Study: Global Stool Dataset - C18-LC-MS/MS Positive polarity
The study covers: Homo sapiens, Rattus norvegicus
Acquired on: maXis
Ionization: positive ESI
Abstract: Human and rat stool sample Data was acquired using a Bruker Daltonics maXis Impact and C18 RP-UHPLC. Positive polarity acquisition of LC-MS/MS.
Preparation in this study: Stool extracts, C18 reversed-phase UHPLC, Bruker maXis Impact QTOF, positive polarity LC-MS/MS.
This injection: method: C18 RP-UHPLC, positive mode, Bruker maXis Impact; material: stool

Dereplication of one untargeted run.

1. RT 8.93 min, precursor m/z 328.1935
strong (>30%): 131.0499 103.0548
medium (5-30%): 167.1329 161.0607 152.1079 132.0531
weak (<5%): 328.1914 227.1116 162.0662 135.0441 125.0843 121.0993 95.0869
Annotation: Ion formula C20H26NO3+; adduct and structure open. Likely class: Benzodioxoles.
Fragment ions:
- 103.0548 C8H7+
- 131.0499 C9H7O+ (C11H19NO2 lost)
- 152.1079 C9H14NO+ (C11H12O2 lost)
- 161.0607 C10H9O2+ (C10H17NO lost)
- 328.1914 C20H26NO3+ (precursor)

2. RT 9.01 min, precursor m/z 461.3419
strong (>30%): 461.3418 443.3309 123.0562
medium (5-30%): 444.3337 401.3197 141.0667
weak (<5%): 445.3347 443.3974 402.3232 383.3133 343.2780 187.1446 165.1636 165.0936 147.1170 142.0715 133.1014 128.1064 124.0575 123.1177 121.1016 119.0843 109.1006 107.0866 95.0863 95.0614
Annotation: Ion formula C27H45N2O4+; adduct and structure open.
Fragment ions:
- 95.0863 C7H11+
- 107.0866 C8H11+
- 123.0562 C6H7N2O+
- 141.0667 C6H9N2O2+
- 401.3197 C25H41N2O2+ (C2H4O2 lost)
- 443.3309 C27H43N2O3+ (H2O lost)
- 461.3418 C27H45N2O4+ (precursor)

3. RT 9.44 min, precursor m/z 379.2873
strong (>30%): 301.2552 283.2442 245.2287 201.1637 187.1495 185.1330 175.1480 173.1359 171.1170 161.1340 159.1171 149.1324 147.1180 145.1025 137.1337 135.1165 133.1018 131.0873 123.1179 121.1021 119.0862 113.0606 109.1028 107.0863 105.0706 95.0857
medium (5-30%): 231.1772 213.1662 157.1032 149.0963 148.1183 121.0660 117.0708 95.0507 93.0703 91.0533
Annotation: Ion formula C23H39O4+; adduct and structure open.
Fragment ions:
- 91.0533 C7H7+
- 93.0703 C7H9+
- 95.0507 C6H7O+
- 95.0857 C7H11+
- 105.0706 C8H9+
- 107.0863 C8H11+
- 109.1028 C8H13+
- 113.0606 C6H9O2+
- 117.0708 C9H9+
- 119.0862 C9H11+
- 121.0660 C8H9O+
- 121.1021 C9H13+
- 123.1179 C9H15+
- 131.0873 C10H11+
- 133.1018 C10H13+
- 135.1165 C10H15+
- 137.1337 C10H17+
- 145.1025 C11H13+
- 147.1180 C11H15+
- 149.0963 C10H13O+
- 149.1324 C11H17+
- 157.1032 C12H13+
- 159.1171 C12H15+
- 161.1340 C12H17+
- 171.1170 C13H15+
- 175.1480 C13H19+
- 185.1330 C14H17+ (C9H22O4 lost)
- 187.1495 C14H19+ (C9H20O4 lost)
- 201.1637 C15H21+ (C8H18O4 lost)
- 231.1772 C16H23O+ (C7H16O3 lost)
- 245.2287 C18H29+ (C5H10O4 lost)
- 283.2442 C21H31+ (C2H8O4 lost)
- 301.2552 C21H33O+ (C2H6O3 lost)

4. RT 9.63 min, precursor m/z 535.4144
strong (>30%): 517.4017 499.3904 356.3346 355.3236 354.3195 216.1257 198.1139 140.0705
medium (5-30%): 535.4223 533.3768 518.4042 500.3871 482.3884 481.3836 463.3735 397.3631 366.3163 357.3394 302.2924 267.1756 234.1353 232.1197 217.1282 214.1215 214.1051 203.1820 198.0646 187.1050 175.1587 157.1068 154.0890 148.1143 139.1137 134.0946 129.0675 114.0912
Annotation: Formula C31H54N2O5 ([M+H]+), rings plus double bonds: 6. No structure assigned.
Fragment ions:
- 114.0912 C6H12NO+
- 129.0675 C5H9N2O2+
- 139.1137 C9H15O+
- 140.0705 C7H10NO2+
- 198.1139 C10H16NO3+
- 203.1820 C15H23+
- 216.1257 C10H18NO4+
- 232.1197 C10H18NO5+
- 234.1353 C10H20NO5+
- 267.1756 C19H23O+
- 354.3195 C25H40N+ (C6H15NO5 lost)
- 356.3346 C25H42N+ (C6H13NO5 lost)
- 463.3735 C31H47N2O+ (H8O4 lost)
- 481.3836 C31H49N2O2+ (3 H2O lost)
- 482.3884 C28H52NO5+ (C3H3N lost)
- 499.3904 C31H51N2O3+ (2 H2O lost)
- 517.4017 C31H53N2O4+ (H2O lost)

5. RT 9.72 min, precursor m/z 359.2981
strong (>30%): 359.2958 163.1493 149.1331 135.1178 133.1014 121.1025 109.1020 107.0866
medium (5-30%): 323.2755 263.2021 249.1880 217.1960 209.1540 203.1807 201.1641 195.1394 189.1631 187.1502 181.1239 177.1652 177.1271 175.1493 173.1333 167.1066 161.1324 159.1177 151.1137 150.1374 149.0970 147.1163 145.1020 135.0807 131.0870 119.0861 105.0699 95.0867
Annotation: Ion formula C24H39O2+; adduct and structure open. Likely class: Steroids and steroid derivatives.
Fragment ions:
- 95.0867 C7H11+
- 105.0699 C8H9+
- 107.0866 C8H11+
- 109.1020 C8H13+
- 119.0861 C9H11+
- 121.1025 C9H13+
- 131.0870 C10H11+
- 133.1014 C10H13+
- 135.0807 C9H11O+
- 135.1178 C10H15+
- 145.1020 C11H13+
- 147.1163 C11H15+
- 149.0970 C10H13O+
- 149.1331 C11H17+
- 151.1137 C10H15O+
- 159.1177 C12H15+
- 161.1324 C12H17+ (C12H22O2 lost)
- 163.1493 C12H19+ (C12H20O2 lost)
- 167.1066 C10H15O2+ (C14H24 lost)
- 173.1333 C13H17+ (C11H22O2 lost)
- 175.1493 C13H19+ (C11H20O2 lost)
- 177.1271 C12H17O+ (C12H22O lost)
- 177.1652 C13H21+ (C11H18O2 lost)
- 181.1239 C11H17O2+ (C13H22 lost)
- 187.1502 C14H19+ (C10H20O2 lost)
- 189.1631 C14H21+ (C10H18O2 lost)
- 195.1394 C12H19O2+ (C12H20 lost)
- 201.1641 C15H21+ (C9H18O2 lost)
- 203.1807 C15H23+ (C9H16O2 lost)
- 209.1540 C13H21O2+ (C11H18 lost)
- 217.1960 C16H25+ (C8H14O2 lost)
- 249.1880 C16H25O2+ (C8H14 lost)
- 263.2021 C17H27O2+ (C7H12 lost)
- 323.2755 C24H35+ (2 H2O lost)
- 359.2958 C24H39O2+ (precursor)

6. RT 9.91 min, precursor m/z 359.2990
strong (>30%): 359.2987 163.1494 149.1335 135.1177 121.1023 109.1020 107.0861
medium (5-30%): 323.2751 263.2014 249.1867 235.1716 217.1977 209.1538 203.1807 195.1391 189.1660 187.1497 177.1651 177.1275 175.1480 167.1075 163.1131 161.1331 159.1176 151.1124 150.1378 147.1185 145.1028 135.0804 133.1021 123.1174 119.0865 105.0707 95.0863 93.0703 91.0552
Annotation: Ion formula C24H39O2+; adduct and structure open. Likely class: Steroids and steroid derivatives.
Fragment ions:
- 91.0552 C7H7+
- 93.0703 C7H9+
- 95.0863 C7H11+
- 105.0707 C8H9+
- 107.0861 C8H11+
- 109.1020 C8H13+
- 119.0865 C9H11+
- 121.1023 C9H13+
- 123.1174 C9H15+
- 133.1021 C10H13+
- 135.0804 C9H11O+
- 135.1177 C10H15+
- 145.1028 C11H13+
- 147.1185 C11H15+
- 149.1335 C11H17+
- 151.1124 C10H15O+
- 159.1176 C12H15+
- 161.1331 C12H17+ (C12H22O2 lost)
- 163.1131 C11H15O+ (C13H24O lost)
- 163.1494 C12H19+ (C12H20O2 lost)
- 167.1075 C10H15O2+ (C14H24 lost)
- 175.1480 C13H19+ (C11H20O2 lost)
- 177.1275 C12H17O+ (C12H22O lost)
- 177.1651 C13H21+ (C11H18O2 lost)
- 187.1497 C14H19+ (C10H20O2 lost)
- 189.1660 C14H21+ (C10H18O2 lost)
- 195.1391 C12H19O2+ (C12H20 lost)
- 203.1807 C15H23+ (C9H16O2 lost)
- 209.1538 C13H21O2+ (C11H18 lost)
- 217.1977 C16H25+ (C8H14O2 lost)
- 235.1716 C15H23O2+ (C9H16 lost)
- 249.1867 C16H25O2+ (C8H14 lost)
- 263.2014 C17H27O2+ (C7H12 lost)
- 323.2751 C24H35+ (2 H2O lost)
- 359.2987 C24H39O2+ (precursor)

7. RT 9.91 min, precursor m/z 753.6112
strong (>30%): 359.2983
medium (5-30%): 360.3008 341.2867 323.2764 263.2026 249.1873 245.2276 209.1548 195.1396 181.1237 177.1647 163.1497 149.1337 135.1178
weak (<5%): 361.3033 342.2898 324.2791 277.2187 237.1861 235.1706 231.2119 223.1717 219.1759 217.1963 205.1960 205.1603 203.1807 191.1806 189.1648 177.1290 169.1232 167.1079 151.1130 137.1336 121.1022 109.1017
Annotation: Ion formula C48H81O6+; adduct and structure open. Likely class: Steroids and steroid derivatives.
Fragment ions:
- 135.1178 C10H15+
- 149.1337 C11H17+
- 163.1497 C12H19+
- 177.1647 C13H21+
- 181.1237 C11H17O2+
- 191.1806 C14H23+
- 195.1396 C12H19O2+
- 209.1548 C13H21O2+
- 217.1963 C16H25+
- 223.1717 C14H23O2+
- 235.1706 C15H23O2+
- 245.2276 C18H29+
- 249.1873 C16H25O2+
- 263.2026 C17H27O2+
- 323.2764 C24H35+
- 341.2867 C24H37O+
- 359.2983 C24H39O2+

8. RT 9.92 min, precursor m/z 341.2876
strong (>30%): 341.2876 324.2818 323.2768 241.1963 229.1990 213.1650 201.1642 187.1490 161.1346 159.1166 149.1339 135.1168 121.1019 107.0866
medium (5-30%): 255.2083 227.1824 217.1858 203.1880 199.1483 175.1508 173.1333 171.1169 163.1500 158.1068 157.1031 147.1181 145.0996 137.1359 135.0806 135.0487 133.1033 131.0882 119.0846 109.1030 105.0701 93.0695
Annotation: Ion formula C24H37O+; adduct and structure open.
Fragment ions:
- 93.0695 C7H9+
- 105.0701 C8H9+
- 107.0866 C8H11+
- 109.1030 C8H13+
- 119.0846 C9H11+
- 121.1019 C9H13+
- 135.0806 C9H11O+
- 135.1168 C10H15+
- 147.1181 C11H15+ (C13H22O lost)
- 149.1339 C11H17+ (C13H20O lost)
- 157.1031 C12H13+ (C12H24O lost)
- 159.1166 C12H15+ (C12H22O lost)
- 161.1346 C12H17+ (C12H20O lost)
- 163.1500 C12H19+ (C12H18O lost)
- 171.1169 C13H15+ (C11H22O lost)
- 173.1333 C13H17+ (C11H20O lost)
- 187.1490 C14H19+ (C10H18O lost)
- 199.1483 C15H19+ (C9H18O lost)
- 201.1642 C15H21+ (C9H16O lost)
- 213.1650 C16H21+ (C8H16O lost)
- 227.1824 C17H23+ (C7H14O lost)
- 241.1963 C18H25+ (C6H12O lost)
- 323.2768 C24H35+ (H2O lost)
- 341.2876 C24H37O+ (precursor)

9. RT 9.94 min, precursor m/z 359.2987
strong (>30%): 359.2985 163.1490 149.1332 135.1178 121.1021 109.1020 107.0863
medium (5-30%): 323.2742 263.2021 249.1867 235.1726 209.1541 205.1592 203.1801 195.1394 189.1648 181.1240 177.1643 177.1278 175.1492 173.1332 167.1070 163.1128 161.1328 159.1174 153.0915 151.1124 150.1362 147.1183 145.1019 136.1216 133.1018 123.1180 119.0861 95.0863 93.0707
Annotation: Ion formula C24H39O2+; adduct and structure open. Likely class: Steroids and steroid derivatives. May be an in-source fragment.
Fragment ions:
- 93.0707 C7H9+
- 95.0863 C7H11+
- 107.0863 C8H11+
- 109.1020 C8H13+
- 119.0861 C9H11+
- 121.1021 C9H13+
- 123.1180 C9H15+
- 133.1018 C10H13+
- 135.1178 C10H15+
- 145.1019 C11H13+
- 147.1183 C11H15+
- 149.1332 C11H17+
- 151.1124 C10H15O+
- 153.0915 C9H13O2+
- 159.1174 C12H15+
- 161.1328 C12H17+ (C12H22O2 lost)
- 163.1128 C11H15O+ (C13H24O lost)
- 163.1490 C12H19+ (C12H20O2 lost)
- 167.1070 C10H15O2+ (C14H24 lost)
- 173.1332 C13H17+ (C11H22O2 lost)
- 175.1492 C13H19+ (C11H20O2 lost)
- 177.1278 C12H17O+ (C12H22O lost)
- 177.1643 C13H21+ (C11H18O2 lost)
- 181.1240 C11H17O2+ (C13H22 lost)
- 189.1648 C14H21+ (C10H18O2 lost)
- 195.1394 C12H19O2+ (C12H20 lost)
- 203.1801 C15H23+ (C9H16O2 lost)
- 205.1592 C14H21O+ (C10H18O lost)
- 209.1541 C13H21O2+ (C11H18 lost)
- 249.1867 C16H25O2+ (C8H14 lost)
- 263.2021 C17H27O2+ (C7H12 lost)
- 323.2742 C24H35+ (2 H2O lost)
- 359.2985 C24H39O2+ (precursor)

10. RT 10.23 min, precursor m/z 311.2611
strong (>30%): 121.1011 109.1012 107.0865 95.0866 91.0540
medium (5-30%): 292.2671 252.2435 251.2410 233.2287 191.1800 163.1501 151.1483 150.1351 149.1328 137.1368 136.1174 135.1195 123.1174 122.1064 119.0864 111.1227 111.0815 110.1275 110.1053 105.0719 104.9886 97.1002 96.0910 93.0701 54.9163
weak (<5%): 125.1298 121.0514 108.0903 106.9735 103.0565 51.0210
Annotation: Ion formula C19H35O3+; adduct and structure open. Likely class: Fatty Acyls.
Fragment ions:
- 91.0540 C7H7+
- 93.0701 C7H9+
- 95.0866 C7H11+
- 97.1002 C7H13+
- 107.0865 C8H11+
- 109.1012 C8H13+
- 111.0815 C7H11O+
- 119.0864 C9H11+ (C10H24O3 lost)
- 121.1011 C9H13+ (C10H22O3 lost)
- 123.1174 C9H15+ (C10H20O3 lost)
- 149.1328 C11H17+ (C8H18O3 lost)
- 151.1483 C11H19+ (C8H16O3 lost)
- 163.1501 C12H19+ (C7H16O3 lost)
- 191.1800 C14H23+ (C5H12O3 lost)
- 233.2287 C17H29+ (C2H6O3 lost)

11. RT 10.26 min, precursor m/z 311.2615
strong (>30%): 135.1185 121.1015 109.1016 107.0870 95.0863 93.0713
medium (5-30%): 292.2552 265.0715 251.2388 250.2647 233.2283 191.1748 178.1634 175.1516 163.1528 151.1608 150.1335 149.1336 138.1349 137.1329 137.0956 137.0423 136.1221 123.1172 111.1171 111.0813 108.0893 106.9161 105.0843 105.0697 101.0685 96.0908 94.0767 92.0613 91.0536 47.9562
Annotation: Ion formula C19H35O3+; adduct and structure open. Likely class: Fatty Acyls.
Fragment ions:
- 91.0536 C7H7+
- 93.0713 C7H9+
- 95.0863 C7H11+
- 105.0697 C8H9+
- 107.0870 C8H11+
- 109.1016 C8H13+
- 111.0813 C7H11O+
- 111.1171 C8H15+
- 121.1015 C9H13+ (C10H22O3 lost)
- 123.1172 C9H15+ (C10H20O3 lost)
- 135.1185 C10H15+ (C9H20O3 lost)
- 137.0956 C9H13O+ (C10H22O2 lost)
- 137.1329 C10H17+ (C9H18O3 lost)
- 149.1336 C11H17+ (C8H18O3 lost)
- 233.2283 C17H29+ (C2H6O3 lost)
- 251.2388 C17H31O+ (C2H4O2 lost)

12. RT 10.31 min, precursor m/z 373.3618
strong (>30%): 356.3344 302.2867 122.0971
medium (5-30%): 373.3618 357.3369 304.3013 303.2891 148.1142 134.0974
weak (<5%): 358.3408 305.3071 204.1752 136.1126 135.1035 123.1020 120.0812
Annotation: Ion formula C25H45N2+; adduct and structure open.
Fragment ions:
- 122.0971 C8H12N+
- 134.0974 C9H12N+
- 302.2867 C21H36N+ (C4H9N lost)
- 304.3013 C21H38N+ (C4H7N lost)
- 356.3344 C25H42N+ (NH3 lost)
- 373.3618 C25H45N2+ (precursor)

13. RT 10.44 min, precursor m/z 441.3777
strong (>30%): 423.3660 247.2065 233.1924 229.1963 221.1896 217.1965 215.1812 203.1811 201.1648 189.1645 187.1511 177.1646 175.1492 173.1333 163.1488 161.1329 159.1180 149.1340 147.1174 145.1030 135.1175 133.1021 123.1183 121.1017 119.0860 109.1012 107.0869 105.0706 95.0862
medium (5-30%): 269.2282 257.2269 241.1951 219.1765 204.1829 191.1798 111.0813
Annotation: Ion formula C30H49O2+; adduct and structure open. Likely class: Prenol lipids.
Fragment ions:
- 95.0862 C7H11+
- 105.0706 C8H9+
- 107.0869 C8H11+
- 109.1012 C8H13+
- 111.0813 C7H11O+
- 119.0860 C9H11+
- 121.1017 C9H13+
- 123.1183 C9H15+
- 133.1021 C10H13+
- 135.1175 C10H15+
- 145.1030 C11H13+
- 147.1174 C11H15+
- 149.1340 C11H17+
- 159.1180 C12H15+
- 161.1329 C12H17+
- 163.1488 C12H19+
- 173.1333 C13H17+
- 175.1492 C13H19+
- 177.1646 C13H21+
- 189.1645 C14H21+
- 191.1798 C14H23+
- 201.1648 C15H21+
- 203.1811 C15H23+
- 215.1812 C16H23+
- 217.1965 C16H25+
- 219.1765 C15H23O+
- 221.1896 C15H25O+
- 229.1963 C17H25+
- 233.1924 C16H25O+
- 241.1951 C18H25+
- 247.2065 C17H27O+ (C13H22O lost)
- 257.2269 C19H29+ (C11H20O2 lost)
- 269.2282 C20H29+ (C10H20O2 lost)
- 423.3660 C30H47O+ (H2O lost)

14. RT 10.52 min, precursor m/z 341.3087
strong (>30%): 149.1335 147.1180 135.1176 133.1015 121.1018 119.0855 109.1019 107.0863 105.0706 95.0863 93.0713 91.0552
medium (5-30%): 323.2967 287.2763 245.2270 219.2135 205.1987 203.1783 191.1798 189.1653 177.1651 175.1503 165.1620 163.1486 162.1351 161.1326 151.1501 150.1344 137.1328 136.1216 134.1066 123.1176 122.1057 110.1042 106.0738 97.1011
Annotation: Likely formula C21H40O3 ([M+H]+, ion C21H41O3+).
Fragment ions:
- 91.0552 C7H7+
- 93.0713 C7H9+
- 95.0863 C7H11+
- 97.1011 C7H13+
- 105.0706 C8H9+
- 107.0863 C8H11+
- 109.1019 C8H13+
- 119.0855 C9H11+
- 121.1018 C9H13+
- 123.1176 C9H15+
- 133.1015 C10H13+
- 135.1176 C10H15+
- 137.1328 C10H17+
- 147.1180 C11H15+ (C10H26O3 lost)
- 149.1335 C11H17+ (C10H24O3 lost)
- 151.1501 C11H19+ (C10H22O3 lost)
- 161.1326 C12H17+ (C9H24O3 lost)
- 163.1486 C12H19+ (C9H22O3 lost)
- 175.1503 C13H19+ (C8H22O3 lost)
- 177.1651 C13H21+ (C8H20O3 lost)
- 245.2270 C18H29+ (C3H12O3 lost)
- 287.2763 C21H35+ (3 H2O lost)
- 323.2967 C21H39O2+ (H2O lost)

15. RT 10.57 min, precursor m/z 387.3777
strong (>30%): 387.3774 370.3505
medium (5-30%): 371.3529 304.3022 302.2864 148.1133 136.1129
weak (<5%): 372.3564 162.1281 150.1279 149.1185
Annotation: Ion formula C26H47N2+; adduct and structure open.
Fragment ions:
- 136.1129 C9H14N+
- 148.1133 C10H14N+
- 302.2864 C21H36N+ (C5H11N lost)
- 304.3022 C21H38N+ (C5H9N lost)
- 370.3505 C26H44N+ (NH3 lost)
- 387.3774 C26H47N2+ (precursor)

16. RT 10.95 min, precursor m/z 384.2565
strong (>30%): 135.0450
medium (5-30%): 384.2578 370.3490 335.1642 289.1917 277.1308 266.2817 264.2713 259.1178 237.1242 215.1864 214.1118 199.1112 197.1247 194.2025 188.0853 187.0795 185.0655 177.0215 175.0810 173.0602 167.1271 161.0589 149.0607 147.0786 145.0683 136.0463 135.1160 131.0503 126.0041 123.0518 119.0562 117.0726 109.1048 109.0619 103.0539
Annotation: Ion formula C24H34NO3+; adduct and structure open. Likely class: Benzodioxoles.
Fragment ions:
- 103.0539 C8H7+
- 131.0503 C9H7O+
- 135.0450 C8H7O2+
- 135.1160 C10H15+
- 149.0607 C9H9O2+
- 161.0589 C10H9O2+
- 173.0602 C11H9O2+
- 199.1112 C14H15O+ (C10H19NO2 lost)
- 384.2578 C24H34NO3+ (precursor)

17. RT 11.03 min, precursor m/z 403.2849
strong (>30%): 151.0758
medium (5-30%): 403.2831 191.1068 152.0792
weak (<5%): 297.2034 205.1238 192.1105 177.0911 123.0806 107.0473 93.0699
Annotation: Ion formula C25H39O4+; adduct and structure open.
Fragment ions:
- 123.0806 C8H11O+
- 151.0758 C9H11O2+
- 191.1068 C12H15O2+
- 205.1238 C13H17O2+ (C12H22O2 lost)
- 403.2831 C25H39O4+ (precursor)

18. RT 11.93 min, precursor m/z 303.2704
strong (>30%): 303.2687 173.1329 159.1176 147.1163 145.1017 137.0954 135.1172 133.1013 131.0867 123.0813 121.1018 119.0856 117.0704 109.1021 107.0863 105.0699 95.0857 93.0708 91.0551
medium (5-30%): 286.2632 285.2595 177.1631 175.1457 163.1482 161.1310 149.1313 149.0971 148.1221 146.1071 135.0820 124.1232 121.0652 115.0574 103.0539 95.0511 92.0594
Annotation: Ion formula C21H35O+; adduct and structure open.
Fragment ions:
- 91.0551 C7H7+
- 93.0708 C7H9+
- 95.0857 C7H11+
- 103.0539 C8H7+
- 105.0699 C8H9+ (C13H26O lost)
- 107.0863 C8H11+ (C13H24O lost)
- 109.1021 C8H13+ (C13H22O lost)
- 117.0704 C9H9+ (C12H26O lost)
- 119.0856 C9H11+ (C12H24O lost)
- 121.0652 C8H9O+ (C13H26 lost)
- 121.1018 C9H13+ (C12H22O lost)
- 123.0813 C8H11O+ (C13H24 lost)
- 131.0867 C10H11+ (C11H24O lost)
- 133.1013 C10H13+ (C11H22O lost)
- 135.0820 C9H11O+ (C12H24 lost)
- 135.1172 C10H15+ (C11H20O lost)
- 137.0954 C9H13O+ (C12H22 lost)
- 145.1017 C11H13+ (C10H22O lost)
- 147.1163 C11H15+ (C10H20O lost)
- 149.0971 C10H13O+ (C11H22 lost)
- 159.1176 C12H15+ (C9H20O lost)
- 163.1482 C12H19+ (C9H16O lost)
- 173.1329 C13H17+ (C8H18O lost)
- 177.1631 C13H21+ (C8H14O lost)
- 285.2595 C21H33+ (H2O lost)
- 303.2687 C21H35O+ (precursor)

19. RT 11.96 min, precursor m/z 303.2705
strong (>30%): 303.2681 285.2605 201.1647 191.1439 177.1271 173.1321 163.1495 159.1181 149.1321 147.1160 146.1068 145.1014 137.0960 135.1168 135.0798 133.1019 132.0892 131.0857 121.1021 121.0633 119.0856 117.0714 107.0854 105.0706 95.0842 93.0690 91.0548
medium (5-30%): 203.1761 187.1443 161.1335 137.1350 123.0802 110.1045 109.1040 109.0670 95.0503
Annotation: Ion formula C21H35O+; adduct and structure open.
Fragment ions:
- 91.0548 C7H7+
- 93.0690 C7H9+
- 95.0503 C6H7O+
- 105.0706 C8H9+ (C13H26O lost)
- 107.0854 C8H11+ (C13H24O lost)
- 117.0714 C9H9+ (C12H26O lost)
- 119.0856 C9H11+ (C12H24O lost)
- 121.1021 C9H13+ (C12H22O lost)
- 123.0802 C8H11O+ (C13H24 lost)
- 131.0857 C10H11+ (C11H24O lost)
- 133.1019 C10H13+ (C11H22O lost)
- 135.0798 C9H11O+ (C12H24 lost)
- 135.1168 C10H15+ (C11H20O lost)
- 137.0960 C9H13O+ (C12H22 lost)
- 145.1014 C11H13+ (C10H22O lost)
- 147.1160 C11H15+ (C10H20O lost)
- 149.1321 C11H17+ (C10H18O lost)
- 159.1181 C12H15+ (C9H20O lost)
- 161.1335 C12H17+ (C9H18O lost)
- 163.1495 C12H19+ (C9H16O lost)
- 173.1321 C13H17+ (C8H18O lost)
- 177.1271 C12H17O+ (C9H18 lost)
- 191.1439 C13H19O+ (C8H16 lost)
- 201.1647 C15H21+ (C6H14O lost)
- 285.2605 C21H33+ (H2O lost)
- 303.2681 C21H35O+ (precursor)

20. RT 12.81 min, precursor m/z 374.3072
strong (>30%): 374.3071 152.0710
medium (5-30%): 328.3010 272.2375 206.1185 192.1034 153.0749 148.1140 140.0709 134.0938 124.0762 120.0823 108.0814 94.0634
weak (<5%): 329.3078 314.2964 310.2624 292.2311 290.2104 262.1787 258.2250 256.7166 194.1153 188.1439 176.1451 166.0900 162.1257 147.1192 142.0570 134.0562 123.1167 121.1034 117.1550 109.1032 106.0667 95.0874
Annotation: Ion formula C24H40NO2+; adduct and structure open.
Fragment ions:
- 106.0667 C7H8N+
- 108.0814 C7H10N+
- 120.0823 C8H10N+
- 123.1167 C9H15+
- 124.0762 C7H10NO+
- 140.0709 C7H10NO2+
- 148.1140 C10H14N+
- 152.0710 C8H10NO2+
- 192.1034 C11H14NO2+ (C13H26 lost)
- 206.1185 C12H16NO2+ (C12H24 lost)
- 272.2375 C19H30N+ (C5H10O2 lost)
- 328.3010 C23H38N+ (CH2O2 lost)
- 374.3071 C24H40NO2+ (precursor)
